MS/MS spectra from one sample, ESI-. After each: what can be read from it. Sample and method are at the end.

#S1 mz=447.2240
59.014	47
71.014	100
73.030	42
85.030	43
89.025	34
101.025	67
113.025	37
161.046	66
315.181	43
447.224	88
Likely formula C21H36O10 ([M-H]-, ion C21H35O10-). Likely class: Prenol lipids. CE 27.5.
Assigned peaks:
- 59.014: C2H3O2-
- 71.014: C3H3O2-
- 73.030: C3H5O2-
- 85.030: C4H5O2-
- 89.025: C3H5O3-
- 101.025: C4H5O3-
- 113.025: C5H5O3-
- 161.046: C6H9O5-
- 315.181: C16H27O6-
- 447.224: C21H35O10- (precursor)

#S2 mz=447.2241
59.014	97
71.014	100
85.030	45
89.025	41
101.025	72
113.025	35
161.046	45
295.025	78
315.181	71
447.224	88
Likely formula C21H36O10 ([M-H]-, ion C21H35O10-). Likely class: Prenol lipids. CE 27.5.
Assigned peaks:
- 59.014: C2H3O2-
- 71.014: C3H3O2-
- 85.030: C4H5O2-
- 89.025: C3H5O3-
- 101.025: C4H5O3-
- 113.025: C5H5O3-
- 161.046: C6H9O5-
- 315.181: C16H27O6-
- 447.224: C21H35O10- (precursor)

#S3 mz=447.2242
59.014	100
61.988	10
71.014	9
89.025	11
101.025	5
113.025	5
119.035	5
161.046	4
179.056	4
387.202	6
Ion formula C21H35O10-; adduct and structure open. Likely class: Prenol lipids. CE 27.5.
Assigned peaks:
- 59.014: C2H3O2-
- 71.014: C3H3O2-
- 89.025: C3H5O3-
- 101.025: C4H5O3-
- 113.025: C5H5O3-
- 119.035: C4H7O4-
- 161.046: C6H9O5-
- 387.202: C19H31O8- loss of C2H4O2

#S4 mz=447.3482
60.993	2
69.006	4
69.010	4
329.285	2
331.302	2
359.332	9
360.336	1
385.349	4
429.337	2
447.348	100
Ion formula C28H47O4-; adduct and structure open. CE 27.5.
Assigned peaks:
- 60.993: CHO3-
- 329.285: C23H37O-
- 359.332: C25H43O- loss of C3H4O3
- 385.349: C27H45O- loss of CH2O3
- 429.337: C28H45O3- loss of H2O
- 447.348: C28H47O4- (precursor)

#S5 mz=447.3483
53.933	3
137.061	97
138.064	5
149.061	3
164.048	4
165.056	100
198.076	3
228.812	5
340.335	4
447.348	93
Ion formula C28H47O4-; adduct and structure open. Likely class: Prenol lipids. CE 27.5.
Assigned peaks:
- 137.061: C8H9O2-
- 165.056: C9H9O3-
- 447.348: C28H47O4- (precursor)

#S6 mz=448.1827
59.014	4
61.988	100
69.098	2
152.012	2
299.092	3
Precursor ion composition C19H30NO11-; no structure assigned. CE 27.5.
Assigned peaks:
- 59.014: C2H3O2-

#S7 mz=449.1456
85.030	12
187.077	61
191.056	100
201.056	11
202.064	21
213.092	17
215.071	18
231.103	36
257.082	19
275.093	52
Likely formula C22H26O10 ([M-H]-, ion C22H25O10-). Likely class: Organooxygen compounds. CE 27.5.
Assigned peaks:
- 85.030: C4H5O2-
- 187.077: C12H11O2-
- 191.056: C7H11O6-
- 201.056: C12H9O3-
- 202.064: C12H10O3-•
- 213.092: C14H13O2-
- 215.071: C13H11O3-
- 231.103: C14H15O3-
- 257.082: C15H13O4-
- 275.093: C15H15O5-

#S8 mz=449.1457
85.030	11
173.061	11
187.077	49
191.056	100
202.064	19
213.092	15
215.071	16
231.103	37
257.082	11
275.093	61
Likely formula C22H26O10 ([M-H]-, ion C22H25O10-). Likely class: Organooxygen compounds. CE 27.5.
Assigned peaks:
- 85.030: C4H5O2-
- 173.061: C11H9O2-
- 187.077: C12H11O2-
- 191.056: C7H11O6-
- 202.064: C12H10O3-•
- 213.092: C14H13O2-
- 215.071: C13H11O3-
- 231.103: C14H15O3-
- 257.082: C15H13O4-
- 275.093: C15H15O5-

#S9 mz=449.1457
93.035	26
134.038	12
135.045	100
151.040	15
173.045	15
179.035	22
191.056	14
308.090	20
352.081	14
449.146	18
Likely formula C22H26O10 ([M-H]-, ion C22H25O10-). Likely class: Organooxygen compounds. CE 27.5.
Assigned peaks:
- 93.035: C6H5O-
- 134.038: C8H6O2-•
- 135.045: C8H7O2-
- 151.040: C8H7O3-
- 173.045: C7H9O5-
- 179.035: C9H7O4-
- 191.056: C7H11O6-
- 308.090: C15H16O7-•
- 352.081: C16H16O9-•
- 449.146: C22H25O10- (precursor)

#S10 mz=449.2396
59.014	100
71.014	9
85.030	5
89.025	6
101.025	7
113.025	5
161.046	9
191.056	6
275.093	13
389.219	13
Ion formula C21H37O10-; adduct and structure open. CE 27.5.
Assigned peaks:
- 59.014: C2H3O2-
- 71.014: C3H3O2-
- 85.030: C4H5O2-
- 89.025: C3H5O3-
- 101.025: C4H5O3-
- 113.025: C5H5O3-
- 161.046: C6H9O5-
- 191.056: C7H11O6-
- 389.219: C19H33O8- loss of C2H4O2
Candidates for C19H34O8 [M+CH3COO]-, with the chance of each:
- 7-Megastigmene-3,6,9-triol 9-glucoside, CC(C=CC1(O)C(C)CC(O)CC1(C)C)OC1OC(CO)C(O)C(O)C1O, p=0.09
- Rehmaionoside B, CC(O)C=CC1(O)C(C)(C)CCCC1(C)OC1OC(CO)C(O)C(O)C1O, p=0.04
- other, p=0.87

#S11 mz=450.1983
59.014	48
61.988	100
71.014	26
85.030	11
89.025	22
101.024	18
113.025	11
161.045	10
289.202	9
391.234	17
Level 4: C19H32NO11-. CE 27.5.
Assigned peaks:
- 59.014: C2H3O2-
- 71.014: C3H3O2-
- 85.030: C4H5O2-
- 89.025: C3H5O3-
- 101.024: C4H5O3-
- 113.025: C5H5O3-
- 161.045: C6H9O5-
- 289.202: C15H29O5-

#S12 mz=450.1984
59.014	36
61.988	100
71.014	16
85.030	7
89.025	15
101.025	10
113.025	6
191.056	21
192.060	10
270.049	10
Formula only (level 4): ion C19H32NO11-; adduct uncertain. CE 27.5.
Assigned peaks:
- 59.014: C2H3O2-
- 71.014: C3H3O2-
- 85.030: C4H5O2-
- 89.025: C3H5O3-
- 101.025: C4H5O3-
- 113.025: C5H5O3-
- 191.056: C7H11O6-

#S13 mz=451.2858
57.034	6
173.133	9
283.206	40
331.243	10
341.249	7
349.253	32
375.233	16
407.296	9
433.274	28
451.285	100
Likely formula C29H40O4 ([M-H]-, ion C29H39O4-). CE 27.5.
Assigned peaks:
- 57.034: C3H5O-
- 173.133: C13H17-
- 283.206: C20H27O-
- 331.243: C25H31-
- 341.249: C23H33O2-
- 349.253: C25H33O-
- 375.233: C26H31O2- loss of C3H8O2
- 407.296: C28H39O2- loss of CO2
- 451.285: C29H39O4- (precursor)
Candidates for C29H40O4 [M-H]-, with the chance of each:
- C=C1CC(C=CCC(C)C2CCC3C(=CC=C4CC(O)CC(O)C4=C)CCCC32C)OC1=O, p=0.19
- C=C1CC(C=CC(C)C2CCC3C(=CC=C4CC(O)C(C)C(O)C4=C)CCCC32C)OC1=O, p=0.19
- C=C1C(=CC=C2CCCC3(C)C(C(C)CC#CC4OC4C(C)(C)O)=CCC23)CC(O)CC1O (in silico), p=0.03
- other, p=0.59

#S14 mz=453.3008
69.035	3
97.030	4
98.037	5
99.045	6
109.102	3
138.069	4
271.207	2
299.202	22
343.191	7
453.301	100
Ion formula C29H41O4-; adduct and structure open. CE 27.5.
Assigned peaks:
- 69.035: C4H5O-
- 97.030: C5H5O2-
- 99.045: C5H7O2-
- 109.102: C8H13-
- 138.069: C8H10O2-•
- 271.207: C19H27O-
- 299.202: C20H27O2-
- 343.191: C21H27O4-
- 453.301: C29H41O4- (precursor)

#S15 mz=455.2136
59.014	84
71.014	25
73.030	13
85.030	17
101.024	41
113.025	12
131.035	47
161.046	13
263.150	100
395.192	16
Ion formula C19H35O12-; adduct and structure open. CE 27.5.
Assigned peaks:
- 59.014: C2H3O2-
- 71.014: C3H3O2-
- 73.030: C3H5O2-
- 85.030: C4H5O2-
- 101.024: C4H5O3-
- 113.025: C5H5O3-
- 131.035: C5H7O4-
- 161.046: C6H9O5-
- 263.150: C12H23O6-
- 395.192: C17H31O10- loss of C2H4O2

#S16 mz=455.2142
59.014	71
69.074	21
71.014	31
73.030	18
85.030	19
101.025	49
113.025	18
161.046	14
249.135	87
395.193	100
Ion formula C19H35O12-; adduct and structure open. Likely class: Fatty Acyls. CE 27.5.
Assigned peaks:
- 59.014: C2H3O2-
- 71.014: C3H3O2-
- 73.030: C3H5O2-
- 85.030: C4H5O2-
- 101.025: C4H5O3-
- 113.025: C5H5O3-
- 161.046: C6H9O5-
- 249.135: C11H21O6-
- 395.193: C17H31O10- loss of C2H4O2

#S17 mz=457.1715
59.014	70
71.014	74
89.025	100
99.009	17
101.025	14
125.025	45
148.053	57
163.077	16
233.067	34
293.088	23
Likely formula C21H30O11 ([M-H]-, ion C21H29O11-). Likely class: Organooxygen compounds. CE 27.5.
Assigned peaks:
- 59.014: C2H3O2-
- 71.014: C3H3O2-
- 89.025: C3H5O3-
- 99.009: C4H3O3-
- 101.025: C4H5O3-
- 125.025: C6H5O3-
- 148.053: C9H8O2-•
- 163.077: C10H11O2-
- 233.067: C9H13O7-
- 293.088: C11H17O9-
Candidates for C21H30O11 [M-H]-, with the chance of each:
- 2-Methoxy-4-allylphenyl 6-O-apio-furanosyl-glucopyranoside, C=CCc1ccc(OC2OC(COC3OCC(O)(CO)C3O)C(O)C(O)C2O)c(OC)c1, p=0.46
- Gein, C=CCc1ccc(OC2OC(COC3OCC(O)C(O)C3O)C(O)C(O)C2O)c(OC)c1, p=0.05
- other, p=0.49

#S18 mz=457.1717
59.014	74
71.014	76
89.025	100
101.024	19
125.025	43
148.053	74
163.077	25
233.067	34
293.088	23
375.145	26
Ion formula C21H29O11-; adduct and structure open. Likely class: Organooxygen compounds. CE 27.5.
Assigned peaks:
- 59.014: C2H3O2-
- 71.014: C3H3O2-
- 89.025: C3H5O3-
- 101.024: C4H5O3-
- 125.025: C6H5O3-
- 148.053: C9H8O2-•
- 163.077: C10H11O2-
- 233.067: C9H13O7-
- 293.088: C11H17O9-
- 375.145: C20H23O7- loss of CH6O4

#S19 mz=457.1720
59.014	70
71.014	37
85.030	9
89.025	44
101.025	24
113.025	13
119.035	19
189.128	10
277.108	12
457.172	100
Likely formula C21H30O11 ([M-H]-, ion C21H29O11-). CE 27.5.
Assigned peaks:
- 59.014: C2H3O2-
- 71.014: C3H3O2-
- 85.030: C4H5O2-
- 89.025: C3H5O3-
- 101.025: C4H5O3-
- 113.025: C5H5O3-
- 119.035: C4H7O4-
- 189.128: C13H17O-
- 277.108: C15H17O5-
- 457.172: C21H29O11- (precursor)

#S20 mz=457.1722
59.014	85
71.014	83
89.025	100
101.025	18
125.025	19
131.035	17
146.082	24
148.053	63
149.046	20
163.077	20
Likely formula C21H30O11 ([M-H]-, ion C21H29O11-). Likely class: Organooxygen compounds. CE 27.5.
Assigned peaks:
- 59.014: C2H3O2-
- 71.014: C3H3O2-
- 89.025: C3H5O3-
- 101.025: C4H5O3-
- 125.025: C6H5O3-
- 131.035: C5H7O4-
- 148.053: C9H8O2-•
- 149.046: C5H9O5-
- 163.077: C10H11O2-
Candidates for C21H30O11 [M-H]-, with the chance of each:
- 2-Methoxy-4-allylphenyl 6-O-apio-furanosyl-glucopyranoside, C=CCc1ccc(OC2OC(COC3OCC(O)(CO)C3O)C(O)C(O)C2O)c(OC)c1, p=0.46
- Gein, C=CCc1ccc(OC2OC(COC3OCC(O)C(O)C3O)C(O)C(O)C2O)c(OC)c1, p=0.05
- other, p=0.49

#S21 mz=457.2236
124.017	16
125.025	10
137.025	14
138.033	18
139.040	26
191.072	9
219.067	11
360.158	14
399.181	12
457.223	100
Likely formula C26H34O7 ([M-H]-, ion C26H33O7-). CE 27.5.
Assigned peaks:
- 124.017: C6H4O3-•
- 125.025: C6H5O3-
- 137.025: C7H5O3-
- 138.033: C7H6O3-•
- 139.040: C7H7O3-
- 191.072: C11H11O3-
- 219.067: C12H11O4-
- 360.158: C20H24O6-•
- 399.181: C23H27O6- loss of C3H6O
- 457.223: C26H33O7- (precursor)

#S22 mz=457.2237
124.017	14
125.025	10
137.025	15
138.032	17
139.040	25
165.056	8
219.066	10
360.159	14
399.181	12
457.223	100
Likely formula C26H34O7 ([M-H]-, ion C26H33O7-). CE 27.5.
Assigned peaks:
- 124.017: C6H4O3-•
- 125.025: C6H5O3-
- 137.025: C7H5O3-
- 138.032: C7H6O3-•
- 139.040: C7H7O3-
- 165.056: C9H9O3-
- 219.066: C12H11O4-
- 360.159: C20H24O6-•
- 399.181: C23H27O6- loss of C3H6O
- 457.223: C26H33O7- (precursor)

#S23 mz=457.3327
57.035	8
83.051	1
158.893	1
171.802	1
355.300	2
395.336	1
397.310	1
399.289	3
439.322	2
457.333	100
Ion formula C29H45O4-; adduct and structure open. CE 27.5.
Assigned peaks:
- 57.035: C3H5O-
- 83.051: C5H7O-
- 355.300: C25H39O-
- 439.322: C29H43O3- loss of H2O
- 457.333: C29H45O4- (precursor)

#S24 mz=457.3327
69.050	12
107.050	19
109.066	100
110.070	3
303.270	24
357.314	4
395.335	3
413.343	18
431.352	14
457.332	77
Ion formula C29H45O4-; adduct and structure open. CE 27.5.
Assigned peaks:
- 107.050: C7H7O-
- 109.066: C7H9O-
- 303.270: C21H35O-
- 413.343: C28H45O2- loss of CO2
- 457.332: C29H45O4- (precursor)

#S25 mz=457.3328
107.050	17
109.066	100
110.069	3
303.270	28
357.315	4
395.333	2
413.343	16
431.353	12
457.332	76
Ion formula C29H45O4-; adduct and structure open. CE 27.5.
Assigned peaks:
- 107.050: C7H7O-
- 109.066: C7H9O-
- 303.270: C21H35O-
- 413.343: C28H45O2- loss of CO2
- 457.332: C29H45O4- (precursor)

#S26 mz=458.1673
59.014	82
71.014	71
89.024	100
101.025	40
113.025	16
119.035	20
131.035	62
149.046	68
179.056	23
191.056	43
Tentative composition C20H28NO11-. CE 27.5.
Assigned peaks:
- 59.014: C2H3O2-
- 71.014: C3H3O2-
- 89.024: C3H5O3-
- 101.025: C4H5O3-
- 113.025: C5H5O3-
- 119.035: C4H7O4-
- 131.035: C5H7O4-
- 149.046: C5H9O5-
- 179.056: C6H11O6-
- 191.056: C7H11O6-

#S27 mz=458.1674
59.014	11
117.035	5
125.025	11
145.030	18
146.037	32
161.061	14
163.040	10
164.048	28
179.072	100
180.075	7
Ion formula C20H28NO11-; adduct and structure open. CE 27.5.
Assigned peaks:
- 59.014: C2H3O2-
- 117.035: C8H5O-
- 125.025: C6H5O3-
- 145.030: C9H5O2-
- 146.037: C9H6O2-•
- 161.061: C10H9O2-
- 163.040: C9H7O3-
- 164.048: C9H8O3-•
- 179.072: C10H11O3-

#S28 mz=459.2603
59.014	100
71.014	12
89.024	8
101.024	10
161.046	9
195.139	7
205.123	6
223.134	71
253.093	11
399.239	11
Formula only (level 4): ion C23H39O9-; adduct uncertain. CE 27.5.
Assigned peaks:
- 59.014: C2H3O2-
- 71.014: C3H3O2-
- 89.024: C3H5O3-
- 101.024: C4H5O3-
- 161.046: C6H9O5-
- 195.139: C12H19O2-
- 205.123: C13H17O2-
- 223.134: C13H19O3-
- 253.093: C9H17O8-
- 399.239: C21H35O7- loss of C2H4O2

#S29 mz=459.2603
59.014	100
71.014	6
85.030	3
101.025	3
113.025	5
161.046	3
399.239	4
Ion formula C23H39O9-; adduct and structure open. CE 27.5.
Assigned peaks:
- 59.014: C2H3O2-
- 71.014: C3H3O2-
- 113.025: C5H5O3-

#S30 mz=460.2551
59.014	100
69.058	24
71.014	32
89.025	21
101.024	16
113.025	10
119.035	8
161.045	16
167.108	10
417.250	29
Ion formula C22H38NO9-; adduct and structure open. CE 27.5.
Assigned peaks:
- 59.014: C2H3O2-
- 71.014: C3H3O2-
- 89.025: C3H5O3-
- 101.024: C4H5O3-
- 113.025: C5H5O3-
- 119.035: C4H7O4-
- 161.045: C6H9O5-
- 167.108: C10H15O2-
- 417.250: C21H37O8- loss of HNCO

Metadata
Study organism: Schisandra chinensis
MS platform: Q Exactive
Data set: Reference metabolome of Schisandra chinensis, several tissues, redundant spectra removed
